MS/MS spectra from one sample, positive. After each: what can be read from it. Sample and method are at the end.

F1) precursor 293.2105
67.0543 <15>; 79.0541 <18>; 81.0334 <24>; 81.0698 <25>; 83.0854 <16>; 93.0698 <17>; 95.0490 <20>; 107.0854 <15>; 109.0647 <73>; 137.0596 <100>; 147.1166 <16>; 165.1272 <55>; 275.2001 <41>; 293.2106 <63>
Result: Composition C18H29O3+; not identified further. Confidence 0.99. It comes off at 391 s.
Peak formulas, by exact mass: 67.0543: C5H7+; 79.0541: C6H7+; 81.0334: C5H5O+; 81.0698: C6H9+; 83.0854: C6H11+; 93.0698: C7H9+; 95.0490: C6H7O+ loss of C12H22O2; 107.0854: C8H11+ loss of C10H18O3; 109.0647: C7H9O+ loss of C11H20O2; 137.0596: C8H9O2+ loss of C10H20O; 147.1166: C11H15+ loss of C7H14O3; 165.1272: C11H17O+ loss of C7H12O2; 275.2001: C18H27O2+ loss of H2O; 293.2106: C18H29O3+ (precursor)

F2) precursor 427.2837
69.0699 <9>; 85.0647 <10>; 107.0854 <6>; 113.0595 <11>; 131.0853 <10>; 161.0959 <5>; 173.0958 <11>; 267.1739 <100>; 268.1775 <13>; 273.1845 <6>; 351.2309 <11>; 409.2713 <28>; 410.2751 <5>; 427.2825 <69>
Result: Composition C27H39O4+; not identified further. Likely class: Steroids and steroid derivatives. Confidence 0.99. It comes off at 388 s.
Peak formulas, by exact mass: 69.0699: C5H9+; 85.0647: C5H9O+; 107.0854: C8H11+; 113.0595: C6H9O2+; 131.0853: C10H11+; 161.0959: C11H13O+; 173.0958: C12H13O+; 267.1739: C19H23O+ loss of C8H16O3; 273.1845: C18H25O2+ loss of C9H14O2; 351.2309: C24H31O2+ loss of C3H8O2; 427.2825: C27H39O4+ (precursor)

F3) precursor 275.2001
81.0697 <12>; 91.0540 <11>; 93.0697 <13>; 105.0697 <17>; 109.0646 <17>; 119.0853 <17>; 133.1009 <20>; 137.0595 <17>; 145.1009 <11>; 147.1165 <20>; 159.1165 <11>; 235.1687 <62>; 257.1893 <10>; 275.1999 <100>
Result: Composition C18H27O2+; not identified further. Confidence 1.00. Possibly an in-source product of F1. It comes off at 390 s.
Peak formulas, by exact mass: 81.0697: C6H9+ loss of C12H18O2; 91.0540: C7H7+ loss of C11H20O2; 93.0697: C7H9+ loss of C11H18O2; 105.0697: C8H9+ loss of C10H18O2; 109.0646: C7H9O+ loss of C11H18O; 119.0853: C9H11+ loss of C9H16O2; 137.0595: C8H9O2+ loss of C10H18; 145.1009: C11H13+ loss of C7H14O2; 147.1165: C11H15+ loss of C7H12O2; 159.1165: C12H15+ loss of C6H12O2; 235.1687: C15H23O2+ loss of C3H4; 257.1893: C18H25O+ loss of H2O; 275.1999: C18H27O2+ (precursor)

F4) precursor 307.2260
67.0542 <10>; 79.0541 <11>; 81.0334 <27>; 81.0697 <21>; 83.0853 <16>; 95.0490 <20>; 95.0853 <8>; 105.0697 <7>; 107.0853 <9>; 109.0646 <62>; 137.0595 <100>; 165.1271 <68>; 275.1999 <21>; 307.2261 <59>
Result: Composition C19H31O3+; not identified further. Confidence 1.00. It comes off at 391 s.
Peak formulas, by exact mass: 67.0542: C5H7+; 79.0541: C6H7+; 81.0334: C5H5O+; 81.0697: C6H9+; 83.0853: C6H11+; 95.0490: C6H7O+; 95.0853: C7H11+; 105.0697: C8H9+; 107.0853: C8H11+; 109.0646: C7H9O+ loss of C12H22O2; 137.0595: C8H9O2+ loss of C11H22O; 165.1271: C11H17O+ loss of C8H14O2; 275.1999: C18H27O2+ loss of CH4O; 307.2261: C19H31O3+ (precursor)

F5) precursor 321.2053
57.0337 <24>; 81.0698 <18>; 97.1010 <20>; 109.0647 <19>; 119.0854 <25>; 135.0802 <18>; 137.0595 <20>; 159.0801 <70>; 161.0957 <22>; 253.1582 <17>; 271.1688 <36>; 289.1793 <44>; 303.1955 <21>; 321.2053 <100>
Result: Ion C19H29O4+, likely [M+H]+ of C19H28O4; structure open. Confidence 0.90. It comes off at 385 s.
Peak formulas, by exact mass: 57.0337: C3H5O+; 81.0698: C6H9+; 97.1010: C7H13+; 109.0647: C7H9O+; 119.0854: C9H11+; 135.0802: C9H11O+ loss of C10H18O3; 137.0595: C8H9O2+ loss of C11H20O2; 159.0801: C11H11O+ loss of C8H18O3; 161.0957: C11H13O+ loss of C8H16O3; 253.1582: C18H21O+ loss of CH8O3; 271.1688: C18H23O2+ loss of CH6O2; 289.1793: C18H25O3+ loss of CH4O; 303.1955: C19H27O3+ loss of H2O; 321.2053: C19H29O4+ (precursor)

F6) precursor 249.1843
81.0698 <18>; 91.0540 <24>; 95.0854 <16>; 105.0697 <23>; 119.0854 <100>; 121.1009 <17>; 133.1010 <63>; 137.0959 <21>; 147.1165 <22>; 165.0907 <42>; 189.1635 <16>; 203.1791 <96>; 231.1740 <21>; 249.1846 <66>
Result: Composition C16H25O2+; not identified further. Confidence 1.00. It comes off at 383 s.
Peak formulas, by exact mass: 81.0698: C6H9+ loss of C10H16O2; 91.0540: C7H7+ loss of C9H18O2; 95.0854: C7H11+ loss of C9H14O2; 105.0697: C8H9+ loss of C8H16O2; 119.0854: C9H11+ loss of C7H14O2; 137.0959: C9H13O+ loss of C7H12O; 147.1165: C11H15+ loss of C5H10O2; 165.0907: C10H13O2+ loss of C6H12; 189.1635: C14H21+ loss of C2H4O2; 203.1791: C15H23+ loss of CH2O2; 231.1740: C16H23O+ loss of H2O; 249.1846: C16H25O2+ (precursor)

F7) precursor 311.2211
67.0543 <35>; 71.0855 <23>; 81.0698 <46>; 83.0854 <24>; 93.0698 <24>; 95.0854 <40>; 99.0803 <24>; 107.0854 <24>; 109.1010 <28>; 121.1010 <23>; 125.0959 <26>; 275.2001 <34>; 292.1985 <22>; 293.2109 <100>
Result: Composition C18H31O4+; not identified further. Confidence 1.00. It comes off at 392 s.
Peak formulas, by exact mass: 67.0543: C5H7+; 71.0855: C5H11+; 81.0698: C6H9+; 83.0854: C6H11+; 93.0698: C7H9+; 95.0854: C7H11+; 99.0803: C6H11O+; 107.0854: C8H11+; 109.1010: C8H13+; 125.0959: C8H13O+ loss of C10H18O3; 275.2001: C18H27O2+ loss of 2 H2O; 293.2109: C18H29O3+ loss of H2O

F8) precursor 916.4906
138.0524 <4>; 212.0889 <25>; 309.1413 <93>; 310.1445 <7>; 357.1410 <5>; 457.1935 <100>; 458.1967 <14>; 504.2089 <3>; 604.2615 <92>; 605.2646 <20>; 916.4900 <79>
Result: Unknown. It comes off at 387 s.

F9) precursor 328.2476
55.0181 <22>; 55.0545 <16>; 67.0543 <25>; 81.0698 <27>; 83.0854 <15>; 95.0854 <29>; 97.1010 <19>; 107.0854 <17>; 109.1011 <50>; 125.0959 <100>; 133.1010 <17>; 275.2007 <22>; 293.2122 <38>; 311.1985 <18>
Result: Ion C18H34NO4+, likely [M+NH4]+ of C18H30O4; structure open. Likely class: Fatty Acyls. Confidence 0.96. It comes off at 386 s.
Peak formulas, by exact mass: 55.0181: C3H3O+; 55.0545: C4H7+; 67.0543: C5H7+; 81.0698: C6H9+; 83.0854: C6H11+; 95.0854: C7H11+; 97.1010: C7H13+; 107.0854: C8H11+; 109.1011: C8H13+; 125.0959: C8H13O+; 275.2007: C18H27O2+ loss of 2 H2O + NH3

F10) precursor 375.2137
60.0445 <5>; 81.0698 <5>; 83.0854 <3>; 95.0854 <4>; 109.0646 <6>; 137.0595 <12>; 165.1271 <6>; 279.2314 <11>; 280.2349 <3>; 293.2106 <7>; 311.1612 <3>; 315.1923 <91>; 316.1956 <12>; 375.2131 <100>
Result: Ion C20H32NaO5+, likely [M+Na]+ of C20H32O5; structure open. Confidence 0.94. It comes off at 389 s.
Structure candidates for C20H32O5 [M+Na]+, most likely first: 10% CC(=O)OC1C(O)C2C(C)(C)CCCC2(C)C2C(=O)CC(C)OC12C; 5% 4-O-acetyl hygrophorone C12, CCCCCCCCCCCCC(=O)C1(O)C(=O)C=CC1OC(C)=O; 85% none of these
Peak formulas, by exact mass: 81.0698: C6H9+; 95.0854: C7H11+; 109.0646: C7H9O+; 137.0595: C8H9O2+; 165.1271: C11H17O+; 279.2314: C18H31O2+ loss of C2HNaO3; 293.2106: C18H29O3+ loss of C2H3NaO2; 315.1923: C18H28NaO3+ loss of C2H4O2; 375.2131: C20H32NaO5+ (precursor)

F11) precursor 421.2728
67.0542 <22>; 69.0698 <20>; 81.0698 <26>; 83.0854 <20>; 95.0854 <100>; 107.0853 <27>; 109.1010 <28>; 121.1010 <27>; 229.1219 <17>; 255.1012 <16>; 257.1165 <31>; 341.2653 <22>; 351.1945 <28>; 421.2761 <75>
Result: Unassigned. It comes off at 388 s.

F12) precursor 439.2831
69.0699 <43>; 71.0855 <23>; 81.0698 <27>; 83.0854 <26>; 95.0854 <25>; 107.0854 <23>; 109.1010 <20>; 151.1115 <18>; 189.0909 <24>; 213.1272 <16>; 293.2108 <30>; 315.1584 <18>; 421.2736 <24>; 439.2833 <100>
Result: Level 4: C28H39O4+. It comes off at 383 s.
Peak formulas, by exact mass: 69.0699: C5H9+; 71.0855: C5H11+; 81.0698: C6H9+; 83.0854: C6H11+; 95.0854: C7H11+; 107.0854: C8H11+; 109.1010: C8H13+; 151.1115: C10H15O+; 189.0909: C12H13O2+; 213.1272: C15H17O+; 293.2108: C18H29O3+ loss of C10H10O; 315.1584: C19H23O4+ loss of C9H16; 421.2736: C28H37O3+ loss of H2O; 439.2833: C28H39O4+ (precursor)

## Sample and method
Organism: Alternaria
Instrument: Q Exactive
Preparation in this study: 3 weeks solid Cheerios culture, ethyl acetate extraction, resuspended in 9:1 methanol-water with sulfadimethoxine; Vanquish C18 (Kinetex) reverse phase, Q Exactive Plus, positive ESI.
Time: 3 weeks
Method: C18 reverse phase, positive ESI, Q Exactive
Material: fungal culture extract
Extract: ethyl acetate
Dataset: Chemical and Genetic Fungal Diversity
